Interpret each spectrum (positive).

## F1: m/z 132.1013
86.0959 / 0.94 (C5H12N+)
87.0994 / 0.04
132.1015 / 1.00 (C6H14NO2+ precursor)
Annotation: Likely formula C6H13NO2 ([M+H]+, ion C6H14NO2+). Likely class: Carboxylic acids and derivatives. Eluted at 0.4 min.
Possible structures for C6H13NO2 [M+H]+ (probability): 2-(propylamino)propanoic acid, CCCNC(C)C(=O)O 0.08; Leucine, CC(C)CC(N)C(=O)O 0.08; something else 0.84

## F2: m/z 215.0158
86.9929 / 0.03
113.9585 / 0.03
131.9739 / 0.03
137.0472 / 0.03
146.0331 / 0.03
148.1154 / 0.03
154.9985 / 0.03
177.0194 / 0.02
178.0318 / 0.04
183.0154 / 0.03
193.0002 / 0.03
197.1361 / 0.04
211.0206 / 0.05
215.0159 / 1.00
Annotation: No annotation. Eluted at 0.4 min.

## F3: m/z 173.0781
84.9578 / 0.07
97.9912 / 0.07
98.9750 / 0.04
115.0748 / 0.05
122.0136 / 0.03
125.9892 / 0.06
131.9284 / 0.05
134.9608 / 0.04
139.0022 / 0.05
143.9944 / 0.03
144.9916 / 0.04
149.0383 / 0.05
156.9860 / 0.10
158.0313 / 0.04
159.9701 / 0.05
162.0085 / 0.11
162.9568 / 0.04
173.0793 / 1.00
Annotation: Unassigned. Eluted at 0.5 min.

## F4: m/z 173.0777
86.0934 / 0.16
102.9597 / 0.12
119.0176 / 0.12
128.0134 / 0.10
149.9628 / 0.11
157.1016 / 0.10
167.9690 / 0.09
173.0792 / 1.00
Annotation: Unknown. Eluted at 0.5 min.

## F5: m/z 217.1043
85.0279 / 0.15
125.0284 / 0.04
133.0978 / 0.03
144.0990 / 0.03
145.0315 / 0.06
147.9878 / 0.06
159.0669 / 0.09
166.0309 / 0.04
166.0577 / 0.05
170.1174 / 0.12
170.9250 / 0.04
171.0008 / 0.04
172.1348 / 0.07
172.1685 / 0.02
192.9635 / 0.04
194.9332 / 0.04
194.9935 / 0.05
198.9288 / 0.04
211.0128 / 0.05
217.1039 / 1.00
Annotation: Unknown. Eluted at 0.9 min.

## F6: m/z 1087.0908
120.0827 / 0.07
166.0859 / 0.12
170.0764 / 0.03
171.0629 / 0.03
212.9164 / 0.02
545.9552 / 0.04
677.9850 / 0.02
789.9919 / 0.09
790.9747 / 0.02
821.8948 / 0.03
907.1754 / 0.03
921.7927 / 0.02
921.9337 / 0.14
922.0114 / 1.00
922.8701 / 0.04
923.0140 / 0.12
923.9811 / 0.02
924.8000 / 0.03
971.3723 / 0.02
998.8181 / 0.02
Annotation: No confident match or formula. Eluted at 1.1 min.

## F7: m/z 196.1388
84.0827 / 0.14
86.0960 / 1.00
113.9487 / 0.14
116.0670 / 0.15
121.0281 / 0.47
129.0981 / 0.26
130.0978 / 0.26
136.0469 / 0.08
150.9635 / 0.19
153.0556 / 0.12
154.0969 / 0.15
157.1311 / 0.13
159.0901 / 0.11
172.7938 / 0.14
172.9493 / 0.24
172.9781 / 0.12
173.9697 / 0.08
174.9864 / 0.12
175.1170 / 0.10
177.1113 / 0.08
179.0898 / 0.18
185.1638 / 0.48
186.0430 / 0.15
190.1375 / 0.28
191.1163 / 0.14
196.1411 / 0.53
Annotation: Unknown. Eluted at 1.7 min.

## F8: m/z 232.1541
81.0310 / 0.01
84.0796 / 0.01
84.9596 / 0.01
85.0282 / 0.20 (C4H5O2+)
86.0274 / 0.01
103.0389 / 0.01 (C4H7O3+)
129.0819 / 0.01
144.0995 / 0.02
147.0593 / 0.01
155.0633 / 0.01
173.0804 / 0.09 (C8H13O4+)
174.0903 / 0.01
186.1175 / 0.01
190.0470 / 0.01
190.1308 / 0.01
190.9469 / 0.01
191.0373 / 0.01
200.1353 / 0.01
201.8736 / 0.01
213.0871 / 0.01
214.1439 / 0.01 (C11H20NO3+)
222.0770 / 0.01
232.1550 / 1.00 (C11H22NO4+ precursor)
Annotation: Ion formula C11H22NO4+; adduct and structure open. Likely class: Fatty Acyls. Eluted at 1.8 min.

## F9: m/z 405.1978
86.0964 / 0.17 (C5H12N+)
87.0521 / 0.03
88.0395 / 0.02
128.1046 / 0.02
145.0614 / 0.04 (C5H9N2O3+)
159.0757 / 0.03
170.0426 / 0.03
173.1279 / 1.00 (C8H17N2O2+)
174.1321 / 0.09
187.0736 / 0.03
188.0729 / 0.04
201.0757 / 0.03
201.0918 / 0.03
201.1232 / 0.50 (C9H17N2O3+)
202.1289 / 0.07
205.0825 / 0.56 (C7H13N2O5+)
206.0851 / 0.03
229.1207 / 0.03
316.1498 / 0.26 (C13H22N3O6+)
328.1663 / 0.02
339.2904 / 0.02
387.1692 / 0.03
402.6801 / 0.02
405.1992 / 0.24 (C16H29N4O8+ precursor)
Annotation: Likely formula C16H28N4O8 ([M+H]+, ion C16H29N4O8+). Eluted at 1.8 min.
Possible structures for C16H28N4O8 [M+H]+ (probability): CC(C)CC(NC(=O)C(N)CO)C(=O)NC(CC(=O)O)C(=O)NC(C)C(=O)O (in silico) 0.17; something else 0.83

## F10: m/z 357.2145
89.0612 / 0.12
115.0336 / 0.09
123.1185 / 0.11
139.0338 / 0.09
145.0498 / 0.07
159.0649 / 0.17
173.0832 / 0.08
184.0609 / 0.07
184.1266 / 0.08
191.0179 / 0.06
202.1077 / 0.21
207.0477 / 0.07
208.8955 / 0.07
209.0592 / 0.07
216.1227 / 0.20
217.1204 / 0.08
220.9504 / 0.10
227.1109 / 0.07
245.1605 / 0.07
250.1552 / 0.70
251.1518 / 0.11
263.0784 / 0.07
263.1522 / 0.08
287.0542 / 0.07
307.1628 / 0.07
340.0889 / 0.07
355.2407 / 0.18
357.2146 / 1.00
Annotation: Unknown. Eluted at 2.2 min.

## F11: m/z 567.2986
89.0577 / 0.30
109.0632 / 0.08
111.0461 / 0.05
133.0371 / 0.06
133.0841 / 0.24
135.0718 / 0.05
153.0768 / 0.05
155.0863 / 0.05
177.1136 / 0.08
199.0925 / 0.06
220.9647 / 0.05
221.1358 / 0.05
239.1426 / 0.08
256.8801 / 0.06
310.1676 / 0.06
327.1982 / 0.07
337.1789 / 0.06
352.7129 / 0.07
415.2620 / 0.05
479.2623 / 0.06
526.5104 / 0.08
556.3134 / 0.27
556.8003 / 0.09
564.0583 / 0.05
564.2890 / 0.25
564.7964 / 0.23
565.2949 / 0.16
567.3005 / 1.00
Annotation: No confident match or formula. Eluted at 2.3 min.

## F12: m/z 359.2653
84.0835 / 0.02
114.1011 / 0.04 (C5H12N3+)
116.0713 / 0.04 (C5H10NO2+)
117.0743 / 0.02
124.1223 / 0.02
128.0709 / 0.21 (C6H10NO2+)
129.0723 / 0.04
130.0975 / 0.04 (C5H12N3O+)
142.0862 / 0.09 (C7H12NO2+)
143.0874 / 0.02
143.1253 / 0.02
144.1031 / 0.03
158.0688 / 0.03
158.0930 / 0.09 (C6H12N3O2+)
158.9918 / 0.02
175.1176 / 0.05 (C6H15N4O2+)
186.1183 / 0.02
187.1425 / 0.02 (C9H19N2O2+)
188.0876 / 0.08
189.0989 / 0.02
230.1142 / 0.04 (C9H16N3O4+)
254.2126 / 0.03 (C15H28NO2+)
255.2161 / 0.04 (C13H27N4O+)
298.2572 / 0.03
299.1703 / 0.02
300.2201 / 0.05
342.2367 / 0.04 (C17H32N3O4+)
359.2661 / 1.00 (C17H35N4O4+ precursor)
Annotation: Best ion formula, uncertain: C17H35N4O4+. Eluted at 2.5 min.

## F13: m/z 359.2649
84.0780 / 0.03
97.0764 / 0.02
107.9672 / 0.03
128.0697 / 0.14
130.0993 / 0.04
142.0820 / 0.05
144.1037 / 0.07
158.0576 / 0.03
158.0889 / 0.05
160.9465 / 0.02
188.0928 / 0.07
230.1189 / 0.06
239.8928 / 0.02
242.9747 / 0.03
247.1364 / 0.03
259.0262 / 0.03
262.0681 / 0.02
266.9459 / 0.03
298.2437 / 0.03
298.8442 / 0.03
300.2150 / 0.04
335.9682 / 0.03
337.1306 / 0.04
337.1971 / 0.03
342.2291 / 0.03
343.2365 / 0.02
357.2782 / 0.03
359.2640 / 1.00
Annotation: Unknown. Eluted at 2.5 min.

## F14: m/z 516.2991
126.0214 / 0.34 (C2H8NO3S+)
128.0175 / 0.03
147.1152 / 0.04
157.1011 / 0.04
159.1177 / 0.08
161.1333 / 0.04
177.1259 / 0.02
208.0654 / 0.02
213.1627 / 0.03
225.1689 / 0.02
319.2439 / 0.02
337.2512 / 0.16 (C24H33O+)
355.2616 / 0.10 (C24H35O2+)
462.2644 / 0.24 (C26H40NO4S+)
463.2675 / 0.06
480.1817 / 0.02
480.2146 / 0.04
480.2777 / 1.00 (C26H42NO5S+)
481.2290 / 0.02
481.2816 / 0.23
482.2852 / 0.07
498.2864 / 0.18 (C26H44NO6S+)
499.3012 / 0.07
Annotation: Formula C26H45NO7S, ion [M+H]+. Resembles taurohyocholic acid (CC(CCC(=O)NCCS(=O)(=O)O)C1CCC2C3C(O)C(O)C4CC(O)CCC4(C)C3CCC12C) but not peak for peak; possibly an isomer. Eluted at 2.5 min.

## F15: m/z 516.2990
126.0211 / 0.51 (C2H8NO3S+)
131.0821 / 0.04
133.0888 / 0.07
147.1191 / 0.04
149.1336 / 0.05
159.1153 / 0.08
161.1290 / 0.04
173.1306 / 0.04
189.1292 / 0.05
199.1485 / 0.04
213.1622 / 0.06
239.1798 / 0.04
309.2592 / 0.05
337.2519 / 0.21 (C24H33O+)
338.2536 / 0.04
355.2621 / 0.09 (C24H35O2+)
450.2688 / 0.04 (C25H40NO4S+)
462.2659 / 0.29 (C26H40NO4S+)
463.2859 / 0.05
478.2606 / 0.04
480.2760 / 1.00 (C26H42NO5S+)
481.2797 / 0.20
482.2693 / 0.07
482.3036 / 0.04
496.2701 / 0.03
498.2891 / 0.13 (C26H44NO6S+)
499.2898 / 0.06
514.2900 / 0.03
Annotation: [M+H]+ of C26H45NO7S. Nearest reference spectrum taurohyocholic acid, CC(CCC(=O)NCCS(=O)(=O)O)C1CCC2C3C(O)C(O)C4CC(O)CCC4(C)C3CCC12C; the fit is partial, so an isomer is as likely. Eluted at 2.6 min.

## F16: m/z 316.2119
116.0705 / 0.08 (C5H10NO2+)
140.0712 / 0.03
144.0652 / 0.88 (C6H10NO3+)
145.0670 / 0.08
146.0443 / 0.02
158.0805 / 0.14 (C7H12NO3+)
204.0868 / 0.37 (C8H14NO5+)
205.0874 / 0.06
270.2067 / 0.08 (C15H28NO3+)
316.2109 / 1.00 (C16H30NO5+ precursor)
Annotation: Likely formula C16H29NO5 ([M+H]+, ion C16H30NO5+). Eluted at 2.6 min.

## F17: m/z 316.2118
116.0695 / 0.06 (C5H10NO2+)
144.0650 / 0.72 (C6H10NO3+)
145.0682 / 0.04
158.0807 / 0.12 (C7H12NO3+)
204.0865 / 0.29 (C8H14NO5+)
205.0913 / 0.02
270.2060 / 0.07 (C15H28NO3+)
316.2114 / 1.00 (C16H30NO5+ precursor)
Annotation: Likely formula C16H29NO5 ([M+H]+, ion C16H30NO5+). Eluted at 2.7 min.

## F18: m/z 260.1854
84.0447 / 0.05 (C4H6NO+)
88.0386 / 0.53 (C3H6NO2+)
89.0358 / 0.06
89.0583 / 0.05 (C4H9O2+)
102.0550 / 0.11 (C4H8NO2+)
113.0621 / 0.05
121.0612 / 0.03
130.0398 / 0.05
131.0530 / 0.03
134.9562 / 0.05
146.0571 / 0.11
148.0598 / 0.80 (C5H10NO4+)
148.0917 / 0.05
148.1742 / 0.04
148.9726 / 0.04
149.0617 / 0.05
161.1226 / 0.06
184.9897 / 0.09
203.0049 / 0.07
216.9883 / 0.04
223.0253 / 0.04
223.0530 / 0.05
227.0599 / 0.04
235.7870 / 0.08
242.0087 / 0.05
244.0593 / 0.04
249.0223 / 0.05
260.1848 / 1.00 (C13H26NO4+ precursor)
Annotation: Ion formula C13H26NO4+; adduct and structure open. Likely class: Carboxylic acids and derivatives. Eluted at 2.7 min.

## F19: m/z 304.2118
86.0595 / 0.04 (C4H8NO+)
104.0700 / 0.01
114.0550 / 0.02 (C5H8NO2+)
128.0689 / 0.01
130.0871 / 0.01
132.0651 / 0.17 (C5H10NO3+)
133.0657 / 0.01
146.0808 / 0.08 (C6H12NO3+)
147.0853 / 0.01
156.0659 / 0.02 (C7H10NO3+)
174.0752 / 0.06 (C7H12NO4+)
175.0770 / 0.01
192.0864 / 0.23 (C7H14NO5+)
193.0903 / 0.02
258.2059 / 0.04 (C14H28NO3+)
286.2025 / 0.01
302.2306 / 0.02
304.2115 / 1.00 (C15H30NO5+ precursor)
Annotation: Likely formula C15H29NO5 ([M+H]+, ion C15H30NO5+). Eluted at 2.7 min.

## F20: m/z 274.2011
98.0602 / 0.04 (C5H8NO+)
102.0541 / 0.21 (C4H8NO2+)
116.0691 / 0.19 (C5H10NO2+)
117.0716 / 0.01
144.0647 / 0.01
162.0754 / 0.48 (C6H12NO4+)
163.0785 / 0.05
228.1968 / 0.03 (C13H26NO2+)
274.2008 / 1.00 (C14H28NO4+ precursor)
Annotation: Likely formula C14H27NO4 ([M+H]+, ion C14H28NO4+). Eluted at 2.7 min.

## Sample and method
Source: Mus musculus
Acquired on: maXis
Preparation in this study: Tissue and fecal extracts in solvent, with extraction solvent blanks, pooled QC and dilution series; LC-MS on a maXis QTOF.
Title: CalTech murine model autism study
Tags: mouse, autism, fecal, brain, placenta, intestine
